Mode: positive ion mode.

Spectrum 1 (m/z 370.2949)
[227.1279, 100.0] (C12H19O4+)
[121.0648, 77.0] (C8H9O+)
[165.0912, 67.2] (C10H13O2+)
[71.0859, 51.5] (C5H11+)
[89.0598, 42.1]
[85.1013, 36.6] (C6H13+)
[57.0704, 23.4] (C4H9+)
[133.0861, 23.0]
[93.0698, 9.8] (C7H9+)
[99.0440, 9.2] (C5H7O2+)
[139.0752, 7.4] (C8H11O2+)
[228.1310, 7.3]
[147.0807, 6.5] (C10H11O+)
[109.1012, 6.2] (C8H13+)
[95.0856, 5.6] (C7H11+)
[209.1177, 5.1]
[329.1904, 4.9]
[129.0702, 4.4] (C10H9+)
Identity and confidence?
C21H40NO4+; most likely C21H36O4 as [M+NH4]+. No structure assigned. Likely class: Phenol ethers. Estimated probability 0.96. tR 5.4 min.
Possible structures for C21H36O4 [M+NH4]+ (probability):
  CCCCCCC(C)(C)c1ccc(OCCOCCOCCO)cc1, p=0.30
  something else, p=0.70

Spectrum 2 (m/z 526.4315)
[89.0598, 100.0]
[133.0860, 75.5]
[327.2011, 37.6] (C14H31O8+)
[177.1122, 20.5]
[87.0440, 5.8] (C4H7O2+)
Which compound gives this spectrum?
C27H60NO8+; most likely C27H56O8 as [M+NH4]+. No structure assigned. Likely class: Organooxygen compounds. Estimated probability 0.99. tR 5.6 min.
Possible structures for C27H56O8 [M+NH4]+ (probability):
  CCCCCCCCCCCCCOCCOCCOCCOCCOCCOCCOCCO, p=0.19
  CCCCCCCCCCCC(C)OCCOCCOCCOCCOCCOCCOCCO (in silico), p=0.10
  something else, p=0.71

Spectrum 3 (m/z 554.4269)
[73.0287, 100.0] (C3H5O2+)
[89.0598, 86.7] (C4H9O2+)
[133.0860, 61.3] (C6H13O3+)
[71.0859, 35.9] (C5H11+)
[57.0704, 34.0] (C4H9+)
[327.2012, 25.7] (C14H31O8+)
[85.1013, 24.8] (C6H13+)
[177.1123, 17.5] (C8H17O4+)
[554.4270, 9.5] (C28H60NO9+ (precursor))
[205.1072, 5.8] (C9H17O5+)
[447.3470, 5.4]
[509.4055, 5.2] (C27H57O8+ (CH3NO lost))
[99.1169, 4.5] (C7H15+)
Best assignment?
C28H60NO9+; most likely C28H56O9 as [M+NH4]+. No structure assigned. Estimated probability 0.97. tR 5.6 min.
Possible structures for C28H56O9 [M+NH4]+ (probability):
  CCCCCCCCCCCCCC(=O)OCCOCCOCCOCCOCCOCCOCCO, p=0.15
  something else, p=0.85

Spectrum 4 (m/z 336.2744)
[73.0287, 100.0] (C3H5O2+)
[151.0966, 52.6] (C6H15O4+)
[71.0859, 51.9] (C5H11+)
[85.1013, 49.5] (C6H13+)
[57.0704, 45.3] (C4H9+)
[89.0598, 39.3]
[291.2526, 13.8] (C16H35O4+ (CH3NO lost))
[179.0912, 12.9] (C7H15O5+)
[133.0859, 12.2]
[295.2094, 5.4]
[319.2481, 5.4] (C17H35O5+ (NH3 lost))
[161.0807, 5.2] (C7H13O4+)
[69.0451, 4.0]
What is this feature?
C17H38NO5+; most likely C17H34O5 as [M+NH4]+. No structure assigned. Estimated probability 0.99. tR 5.4 min.
Possible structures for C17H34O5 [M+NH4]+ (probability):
  CCCCCCCCCCOCCOCCOCCOC=O (in silico), p=0.19
  something else, p=0.81

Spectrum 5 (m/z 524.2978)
[339.2897, 100.0] (C21H39O3+)
[69.0702, 11.1] (C5H9+)
[83.0857, 10.5] (C6H11+)
[95.0856, 10.2] (C7H11+)
[81.0701, 8.3] (C6H9+)
[97.1013, 7.9] (C7H13+)
[121.1012, 7.7] (C9H13+)
[340.2932, 6.4]
[135.1169, 5.9] (C10H15+)
[109.1012, 5.5] (C8H13+)
[67.0546, 5.2] (C5H7+)
[88.0394, 4.9] (C3H6NO2+)
[57.0704, 4.8] (C4H9+)
[57.0340, 4.7] (C3H5O+)
[55.0548, 4.0] (C4H7+)
What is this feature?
Ion formula C24H47NO9P+; adduct and structure open. Likely class: Glycerophospholipids. Estimated probability 1.00. tR 5.1 min.

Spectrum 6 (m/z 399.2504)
[199.0730, 100.0] (C6H16O5P+)
[57.0704, 65.2] (C4H9+)
[101.0962, 44.9] (C6H13O+)
[299.1612, 35.5] (C12H28O6P+)
[83.0857, 29.8] (C6H11+)
[55.0548, 28.5] (C4H7+)
[99.0441, 21.0] (C5H7O2+)
[143.0105, 17.3] (C2H8O5P+)
[98.9843, 14.3] (H4O4P+)
[59.0496, 6.7] (C3H7O+)
[399.2487, 6.1] (C18H40O7P+ (precursor))
[124.9998, 5.0] (C2H6O4P+)
Which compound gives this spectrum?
Tri(butoxyethyl)phosphate, CCCCOCCOP(=O)(OCCOCCCC)OCCOCCCC; C18H39O7P, [M+H]+. No standard was run. Likely class: Organic phosphoric acids and derivatives. Estimated probability 0.97. tR 5.3 min.
Possible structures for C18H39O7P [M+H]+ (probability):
  Tri(butoxyethyl)phosphate, CCCCOCCOP(=O)(OCCOCCCC)OCCOCCCC, p=0.97
  something else, p=0.03

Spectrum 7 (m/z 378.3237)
[73.0287, 100.0] (C3H5O2+)
[57.0704, 46.6] (C4H9+)
[71.0859, 45.7] (C5H11+)
[151.0967, 39.4] (C6H15O4+)
[85.1014, 31.3] (C6H13+)
[89.0598, 26.6]
[179.0916, 19.9] (C7H15O5+)
[133.0861, 7.5]
[161.0813, 6.0] (C7H13O4+)
What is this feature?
C20H44NO5+; most likely C20H40O5 as [M+NH4]+. No structure assigned. Estimated probability 0.97. tR 5.7 min.
Possible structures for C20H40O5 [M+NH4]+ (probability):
  CCCCCCCCCCCCCOCCOCCOCCOC=O (in silico), p=0.17
  something else, p=0.83

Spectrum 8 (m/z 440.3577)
[89.0598, 100.0] (C4H9O2+)
[133.0860, 65.6] (C6H13O3+)
[87.0442, 55.5] (C4H7O2+)
[85.1013, 47.6] (C6H13+)
[71.0858, 40.0] (C5H11+)
[57.0704, 34.9] (C4H9+)
[423.3313, 27.4] (C22H47O7+ (NH3 lost))
[177.1123, 24.2] (C8H17O4+)
[283.1751, 22.8] (C12H27O7+)
[59.0496, 20.3] (C3H7O+)
[83.0857, 10.7] (C6H11+)
[99.1167, 6.1] (C7H15+)
[229.2162, 5.5] (C14H29O2+)
[141.1641, 5.0] (C10H21+)
[117.0910, 4.7] (C6H13O2+)
What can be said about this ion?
C22H50NO7+; most likely C22H46O7 as [M+NH4]+. No structure assigned. Likely class: Organooxygen compounds. Estimated probability 0.99. tR 5.1 min.
Possible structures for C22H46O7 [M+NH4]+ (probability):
  CCCCCCCCCCOCCOCCOCCOCCOCCOCCO, p=0.44
  CC(C)CCCCCCCOCCOCCOCCOCCOCCOCCO, p=0.07
  something else, p=0.49

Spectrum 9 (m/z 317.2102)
[149.0962, 100.0] (C10H13O+)
[187.1118, 60.5] (C13H15O+)
[97.1012, 29.5] (C7H13+)
[161.0963, 19.3] (C11H13O+)
[147.0805, 18.9] (C10H11O+)
[285.1846, 18.7] (C19H25O2+ (CH4O lost))
[109.1013, 13.9] (C8H13+)
[175.1117, 13.5] (C12H15O+)
[189.1274, 13.3] (C13H17O+)
[159.0806, 11.9] (C11H11O+)
[121.1010, 10.0] (C9H13+)
[317.2103, 9.4] (C20H29O3+ (precursor))
[133.1013, 8.0] (C10H13+)
[173.0960, 8.0] (C12H13O+)
[93.0701, 7.8] (C7H9+)
[55.0548, 7.2] (C4H7+)
[119.0857, 6.7] (C9H11+)
[257.1902, 6.1] (C18H25O+ (C2H4O2 lost))
Best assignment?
Ion formula C20H29O3+; adduct and structure open. Estimated probability 1.00. tR 5.1 min.

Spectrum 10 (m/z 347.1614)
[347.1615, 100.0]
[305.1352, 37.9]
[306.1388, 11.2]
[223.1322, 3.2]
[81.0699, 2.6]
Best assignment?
No annotation. tR 5.1 min.

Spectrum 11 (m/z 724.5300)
[361.2739, 100.0] (C23H37O3+)
[364.2610, 54.6] (C18H39NO4P+)
[81.0701, 41.5] (C6H9+)
[95.0856, 37.0] (C7H11+)
[119.0854, 32.6] (C9H11+)
[67.0546, 32.5] (C5H7+)
[79.0545, 29.9] (C6H7+)
[93.0698, 27.5] (C7H9+)
[266.2834, 25.5] (C18H36N+)
[91.0544, 25.0] (C7H7+)
[203.1796, 25.0] (C15H23+)
[121.1012, 24.4] (C9H13+)
[105.0699, 22.8] (C8H9+)
[109.1011, 21.2] (C8H13+)
[107.0855, 20.8] (C8H11+)
[69.0702, 19.0] (C5H9+)
[542.4905, 18.9]
[133.1012, 17.2] (C10H13+)
Identity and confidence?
Ion formula C41H75NO7P+; adduct and structure open. Likely class: Glycerophospholipids. Estimated probability 1.00. tR 5.5 min.

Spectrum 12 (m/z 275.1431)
[91.0543, 100.0] (C7H7+)
[129.0698, 41.2] (C10H9+)
[257.1322, 34.4] (C20H17+ (H2O lost))
[275.1431, 32.3] (C20H19O+ (precursor))
[141.0698, 31.5] (C11H9+)
[117.0699, 30.9] (C9H9+)
[105.0336, 30.1] (C7H5O+)
[143.0856, 24.2] (C11H11+)
[179.0857, 21.1] (C14H11+ (C6H8O lost))
[131.0854, 14.7] (C10H11+)
[169.1017, 13.5] (C13H13+)
[105.0699, 13.2] (C8H9+)
[229.1014, 12.5] (C18H13+ (C2H6O lost))
[155.0860, 12.5] (C12H11+)
[245.1326, 10.8] (C19H17+ (CH2O lost))
[242.1091, 10.5] (C19H14+•)
[145.0648, 10.4] (C10H9O+)
[167.0861, 9.9] (C13H11+)
What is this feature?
Ion formula C20H19O+; adduct and structure open. Estimated probability 1.00. tR 5.4 min.

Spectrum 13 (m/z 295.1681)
[133.0648, 100.0] (C9H9O+)
[105.0335, 82.2] (C7H5O+)
[91.0543, 80.3] (C7H7+)
[131.0856, 68.2] (C10H11+)
[235.1118, 46.7] (C17H15O+ (C3H8O lost))
[129.0699, 26.3] (C10H9+)
[263.1422, 18.6] (C19H19O+ (CH4O lost))
[117.0699, 13.9] (C9H9+)
[167.0855, 11.2] (C13H11+)
[165.0911, 10.5] (C10H13O2+)
[245.1320, 10.3] (C19H17+ (CH6O2 lost))
[219.1173, 7.6] (C17H15+ (C3H8O2 lost))
[105.0698, 7.0] (C8H9+)
[109.1012, 5.2] (C8H13+)
[245.2254, 4.8]
[103.0542, 4.8] (C8H7+)
[217.1011, 4.7] (C17H13+ (C3H10O2 lost))
[95.0855, 4.6] (C7H11+)
Annotation?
C20H23O2+; most likely C20H22O2 as [M+H]+. No structure assigned. Estimated probability 0.92. tR 5.3 min.

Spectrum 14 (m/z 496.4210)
[89.0598, 100.0]
[133.0860, 64.3]
[283.1747, 55.0] (C12H27O7+)
[177.1122, 19.1]
Which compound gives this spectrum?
C26H58NO7+; most likely C26H54O7 as [M+NH4]+. No structure assigned. Likely class: Organooxygen compounds. Estimated probability 0.92. tR 5.7 min.
Possible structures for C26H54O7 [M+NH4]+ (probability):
  3,6,9,12,15,18-Hexaoxadotriacontan-1-ol, CCCCCCCCCCCCCCOCCOCCOCCOCCOCCOCCO, p=0.30
  CCCCCCCCCCCCC(C)OCCOCCOCCOCCOCCOCCO (in silico), p=0.07
  something else, p=0.63

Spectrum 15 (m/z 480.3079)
[339.2896, 100.0] (C21H39O3+)
[62.0605, 12.3] (C2H8NO+)
[95.0855, 10.4] (C7H11+)
[69.0702, 10.0] (C5H9+)
[83.0856, 9.0] (C6H11+)
[81.0701, 8.3] (C6H9+)
[340.2933, 8.2]
[97.1012, 6.9] (C7H13+)
[308.2934, 6.3] (C20H38NO+)
[109.1011, 6.3] (C8H13+)
[121.1012, 5.4] (C9H13+)
[135.1165, 5.2] (C10H15+)
Which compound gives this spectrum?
Fragments are those of a lysophosphatidylethanolamine. Mass fits LPE 18:1, C23H46NO7P, as [M+H]+. The chain is known only by its carbons and double bonds. tR 5.1 min.

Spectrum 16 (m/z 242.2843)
[242.2844, 100.0] (C16H36N+ (precursor))
[57.0704, 34.3] (C4H9+)
[71.0859, 27.6] (C5H11+)
[85.1013, 17.9] (C6H13+)
What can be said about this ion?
Ion formula C16H36N+; adduct and structure open. Likely class: Organonitrogen compounds. May be an in-source fragment. Estimated probability 1.00. tR 5.7 min.

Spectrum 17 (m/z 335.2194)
[165.0911, 100.0] (C10H13O2+)
[335.2197, 38.4] (C20H31O4+ (precursor))
[149.0965, 9.8] (C10H13O+)
[166.0949, 9.0]
[164.0831, 8.3]
[89.0599, 6.7]
[109.1014, 6.7] (C8H13+)
[95.0856, 4.2] (C7H11+)
Best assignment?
C20H31O4+; most likely C20H30O4 as [M+H]+. No structure assigned. Likely class: Benzopyrans. Estimated probability 0.97. tR 5.3 min.
Possible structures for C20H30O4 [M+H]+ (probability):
  COC(=O)C(C)CCCC1(C)CCc2c(C)c(O)c(C)c(C)c2O1, p=0.35
  CCCCCCOC(=O)C1(C)CCc2c(C)c(O)c(C)c(C)c2O1, p=0.04
  something else, p=0.61

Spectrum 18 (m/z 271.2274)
[95.0856, 100.0] (C7H11+)
[69.0703, 90.8] (C5H9+)
[81.0701, 79.4] (C6H9+)
[271.2283, 79.2] (C16H31O3+ (precursor))
[83.0856, 76.4] (C6H11+)
[109.1011, 61.4] (C8H13+)
[97.1012, 60.9] (C7H13+)
[57.0704, 58.9] (C4H9+)
[71.0860, 54.9] (C5H11+)
[99.0805, 47.7] (C6H11O+)
[85.0649, 45.0] (C5H9O+)
[217.1949, 35.7] (C16H25+ (3 H2O lost))
[121.1014, 35.2] (C9H13+)
[135.1165, 35.0] (C10H15+)
[147.1173, 33.8] (C11H15+)
[67.0546, 31.3] (C5H7+)
[111.1169, 31.2] (C8H15+)
[55.0548, 29.4] (C4H7+)
Annotation?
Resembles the [M+H]+ spectrum of FA 18:2;O (m/z 297.2424); the precursor differs by -C2H2. Formula C16H30O3, [M+H]+. Suggests C2H2 fewer. The link is tentative. tR 5.2 min.

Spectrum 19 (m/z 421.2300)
[421.2325, 100.0] (C18H39NaO7P+ (precursor))
[146.9817, 35.8] (C2H5NaO4P+)
[321.1443, 33.8] (C12H27NaO6P+)
[221.0552, 15.7] (C6H15NaO5P+)
[242.2842, 9.0]
[203.0435, 8.1] (C6H13NaO4P+)
[57.0702, 3.2] (C4H9+)
[184.0742, 2.6]
[270.7984, 2.4]
[309.1883, 2.3]
[219.8142, 2.3]
[71.0856, 2.2] (C5H11+)
[338.9614, 1.9]
[207.1088, 1.8]
[272.7506, 1.8]
Annotation?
C18H39NaO7P+; most likely C18H39O7P as [M+Na]+. No structure assigned. Likely class: Organic phosphoric acids and derivatives. Estimated probability 0.97. tR 5.3 min.
Possible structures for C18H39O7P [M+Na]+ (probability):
  Tri(butoxyethyl)phosphate, CCCCOCCOP(=O)(OCCOCCCC)OCCOCCCC, p=0.17
  something else, p=0.83

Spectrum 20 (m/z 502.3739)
[89.0598, 100.0]
[133.0860, 64.1]
[121.0648, 51.5] (C8H9O+)
[291.2317, 37.2]
[359.2071, 36.5] (C18H31O7+)
[165.0911, 34.7] (C10H13O2+)
[71.0859, 33.4] (C5H11+)
[85.1012, 22.7] (C6H13+)
[485.3471, 17.1] (C27H49O7+ (NH3 lost))
[247.2061, 16.0] (C17H27O+)
[57.0705, 16.0] (C4H9+)
[147.0801, 13.9] (C10H11O+)
[177.1125, 12.7]
[264.2686, 11.9] (C18H34N+)
[209.1178, 11.2] (C12H17O3+)
[87.0441, 8.0] (C4H7O2+)
[149.0963, 4.2] (C10H13O+)
Annotation?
Ion formula C27H52NO7+; adduct and structure open. Likely class: Benzene and substituted derivatives. Estimated probability 1.00. tR 5.4 min.

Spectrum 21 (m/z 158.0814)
[83.0493, 100.0] (C5H7O+ (C2H5NO2 lost))
[55.0548, 27.8] (C4H7+)
[98.0600, 11.8] (C5H8NO+ (C2H4O2 lost))
[97.0648, 9.3] (C6H9O+ (CH3NO2 lost))
[69.0702, 7.7] (C5H9+ (C2H3NO3 lost))
[140.0705, 7.0] (C7H10NO2+ (H2O lost))
[112.0758, 6.7] (C6H10NO+ (CH2O2 lost))
[115.9640, 5.7]
[117.9595, 4.9]
[83.0857, 4.9] (C6H11+ (CHNO3 lost))
[70.0655, 4.9] (C4H8N+ (C3H4O3 lost))
What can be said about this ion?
C7H12NO3+; most likely C7H11NO3 as [M+H]+. No structure assigned. Estimated probability 0.85. tR 5.3 min.

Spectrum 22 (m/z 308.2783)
[89.0598, 100.0]
[151.0965, 99.5] (C6H15O4+)
[71.0858, 48.3] (C5H11+)
[85.1013, 46.8] (C6H13+)
[57.0704, 44.0] (C4H9+)
[133.0860, 27.7]
[291.2521, 26.9] (C16H35O4+ (NH3 lost))
[91.0543, 25.0] (C7H7+)
[117.0699, 15.6]
[98.9844, 13.2]
[193.1209, 12.5]
[129.0700, 12.2]
[131.0857, 10.5]
[59.0497, 8.4] (C3H7O+)
[95.0857, 7.4] (C7H11+)
[107.0703, 6.9] (C4H11O3+)
[107.0856, 6.7] (C8H11+)
[81.0700, 6.6] (C6H9+)
Best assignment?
C16H38NO4+; most likely C16H34O4 as [M+NH4]+. No structure assigned. Likely class: Organooxygen compounds. Estimated probability 0.93. tR 5.1 min.
Possible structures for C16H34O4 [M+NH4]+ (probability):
  2-[2-(2-decoxyethoxy)ethoxy]ethanol, CCCCCCCCCCOCCOCCOCCO, p=0.49
  2-[2-[2-(8-methylnonoxy)ethoxy]ethoxy]ethanol, CC(C)CCCCCCCOCCOCCOCCO, p=0.14
  2-[2-[2-(3-methylnonoxy)ethoxy]ethoxy]ethanol, CCCCCCC(C)CCOCCOCCOCCO, p=0.06
  2-[2-[2-(7-methylnonoxy)ethoxy]ethoxy]ethanol, CCC(C)CCCCCCOCCOCCOCCO, p=0.04
  something else, p=0.27

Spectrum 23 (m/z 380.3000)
[89.0598, 100.0] (C4H9O2+)
[73.0287, 86.6] (C3H5O2+)
[195.1226, 77.9] (C8H19O5+)
[335.2787, 60.9] (C18H39O5+ (CH3NO lost))
[71.0858, 60.0] (C5H11+)
[85.1013, 58.4] (C6H13+)
[133.0859, 50.1] (C6H13O3+)
[57.0704, 46.2] (C4H9+)
[177.1126, 12.9] (C8H17O4+)
[83.0857, 10.1] (C6H11+)
[151.0963, 8.7] (C6H15O4+)
[99.1171, 7.4] (C7H15+)
[129.0477, 7.0]
[145.0430, 4.2]
What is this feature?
C19H42NO6+; most likely C19H38O6 as [M+NH4]+. No structure assigned. Likely class: Carboxylic acids and derivatives. Estimated probability 0.98. tR 5.4 min.
Possible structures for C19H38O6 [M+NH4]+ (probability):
  CCCCCCCCCCOCCOCCOCCOCCOC=O (in silico), p=0.18
  something else, p=0.82

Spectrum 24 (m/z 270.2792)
[270.2791, 100.0] (C17H36NO+ (precursor))
[158.1542, 38.2] (C9H20NO+)
[71.0859, 31.7] (C5H11+)
[57.0704, 27.9] (C4H9+)
[60.0449, 5.0] (C2H6NO+)
[86.0966, 3.1] (C5H12N+)
[85.1013, 2.4] (C6H13+)
[81.0699, 2.2] (C6H9+)
What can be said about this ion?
C17H36NO+; most likely C17H35NO as [M+H]+. No structure assigned. Estimated probability 0.95. tR 5.7 min.
Possible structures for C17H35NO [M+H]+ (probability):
  N,N-bis(2-ethylhexyl)formamide, CCCCC(CC)CN(C=O)CC(CC)CCCC, p=0.28
  N,N-dioctylformamide, CCCCCCCCN(C=O)CCCCCCCC, p=0.06
  N-octylnonanamide, CCCCCCCCNC(=O)CCCCCCCC, p=0.04
  something else, p=0.62

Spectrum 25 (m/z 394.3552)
[89.0598, 100.0]
[195.1227, 75.1] (C8H19O5+)
[57.0704, 67.2] (C4H9+)
[71.0859, 65.9] (C5H11+)
[133.0859, 49.0]
[85.1013, 45.2] (C6H13+)
[377.3268, 27.7] (C21H45O5+ (NH3 lost))
[177.1122, 12.4]
[151.0965, 10.0] (C6H15O4+)
[107.0703, 9.1] (C4H11O3+)
[73.0287, 8.2] (C3H5O2+)
[99.1169, 5.3] (C7H15+)
[349.2951, 4.9] (C19H41O5+ (C2H7N lost))
[97.1014, 4.2] (C7H13+)
Annotation?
C21H48NO5+; most likely C21H44O5 as [M+NH4]+. No structure assigned. Likely class: Organooxygen compounds. Estimated probability 0.99. tR 5.5 min.
Possible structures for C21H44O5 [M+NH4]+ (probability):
  2-[2-[2-(2-tridecoxyethoxy)ethoxy]ethoxy]ethanol, CCCCCCCCCCCCCOCCOCCOCCOCCO, p=0.30
  2-[2-[2-[2-(11-methyldodecoxy)ethoxy]ethoxy]ethoxy]ethanol, CC(C)CCCCCCCCCCOCCOCCOCCOCCO, p=0.05
  something else, p=0.65

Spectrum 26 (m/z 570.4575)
[89.0598, 100.0] (C4H9O2+)
[133.0859, 65.1] (C6H13O3+)
[371.2277, 27.6] (C16H35O9+)
[177.1121, 23.0] (C8H17O4+)
[87.0441, 4.9] (C4H7O2+)
Best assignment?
C29H64NO9+; most likely C29H60O9 as [M+NH4]+. No structure assigned. Likely class: Organooxygen compounds. Estimated probability 0.96. tR 5.6 min.
Possible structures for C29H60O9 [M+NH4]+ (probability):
  CCCCCCCCCCCC(C)OCCOCCOCCOCCOCCOCCOCCOCCO, p=0.26
  CCCCCCCCCCCCCOCCOCCOCCOCCOCCOCCOCCOCCO, p=0.14
  CCCCCCCCCCC(CC)OCCOCCOCCOCCOCCOCCOCCOCCO (in silico), p=0.04
  CCCCCCC(CCCCCC)OCCOCCOCCOCCOCCOCCOCCOCCO (in silico), p=0.03
  something else, p=0.53

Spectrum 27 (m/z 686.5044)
[73.0287, 100.0] (C3H5O2+)
[89.0598, 39.7] (C4H9O2+)
[133.0859, 25.3] (C6H13O3+)
[71.0859, 23.7] (C5H11+)
[57.0704, 23.1] (C4H9+)
[85.1013, 15.2] (C6H13+)
[177.1123, 7.1] (C8H17O4+)
[205.1072, 6.1] (C9H17O5+)
[87.0441, 6.0] (C4H7O2+)
[73.0650, 4.2] (C4H9O+)
[447.3479, 4.2]
[117.0909, 4.1] (C6H13O2+)
Which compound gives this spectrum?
C34H72NO12+; most likely C34H68O12 as [M+NH4]+. No structure assigned. Likely class: Carboxylic acids and derivatives. Estimated probability 0.99. tR 5.6 min.
Possible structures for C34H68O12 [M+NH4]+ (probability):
  CCCCCCCCCCCCCOCCOCCOCCOCCOCCOCCOCCOCCOCCOCCC(=O)O, p=0.17
  CCCCCCCCCCCCCOCCOCCOCCOCCOCCOCCOCCOCCOCCOCCOC=O (in silico), p=0.12
  something else, p=0.71

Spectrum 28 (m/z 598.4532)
[73.0287, 100.0] (C3H5O2+)
[89.0598, 64.5] (C4H9O2+)
[133.0860, 42.6] (C6H13O3+)
[57.0704, 32.0] (C4H9+)
[71.0859, 31.6] (C5H11+)
[85.1013, 22.2] (C6H13+)
[177.1121, 13.5] (C8H17O4+)
[371.2277, 9.7] (C16H35O9+)
[598.4523, 8.5] (C30H64NO10+ (precursor))
[205.1066, 6.5] (C9H17O5+)
[87.0442, 4.8] (C4H7O2+)
[447.3448, 4.5]
[117.0910, 4.1] (C6H13O2+)
Which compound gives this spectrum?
C30H64NO10+; most likely C30H60O10 as [M+NH4]+. No structure assigned. Likely class: Carboxylic acids and derivatives. Estimated probability 0.99. tR 5.6 min.
Possible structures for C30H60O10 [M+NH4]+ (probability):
  CCCCCCCCCCCCCOCCOCCOCCOCCOCCOCCOCCOCCOC=O (in silico), p=0.18
  CCCCCCCCCCCCCOCCOCCOCCOCCOCCOCCOCCOCCC(=O)O, p=0.04
  something else, p=0.78

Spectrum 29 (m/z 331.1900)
[193.0860, 100.0] (C11H13O3+)
[331.1902, 42.5] (C20H27O4+ (precursor))
[233.1170, 31.2] (C14H17O3+ (C6H10O lost))
[298.0880, 25.8]
[91.0542, 20.9] (C7H7+)
[95.0855, 15.8] (C7H11+)
[299.0915, 13.3]
[81.0700, 12.7] (C6H9+)
[289.1530, 12.2]
[299.1624, 11.8]
[57.0703, 11.6] (C4H9+)
[109.1013, 10.7] (C8H13+)
[312.1037, 5.3]
[133.0646, 5.2] (C9H9O+)
[123.1169, 5.2] (C9H15+)
[139.1118, 5.0] (C9H15O+)
[161.0598, 4.4] (C10H9O2+)
[93.0696, 4.4] (C7H9+)
Best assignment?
Ion formula C20H27O4+; adduct and structure open. Estimated probability 0.99. tR 5.2 min.

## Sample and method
Source: Homo sapiens
Mass spectrometer: Q Exactive
Run details: material: urine; clinical group: healthy; method: C18 positive ESI, Q Exactive; extract: methanol
Dataset: Amerindians UrbanizationGradient
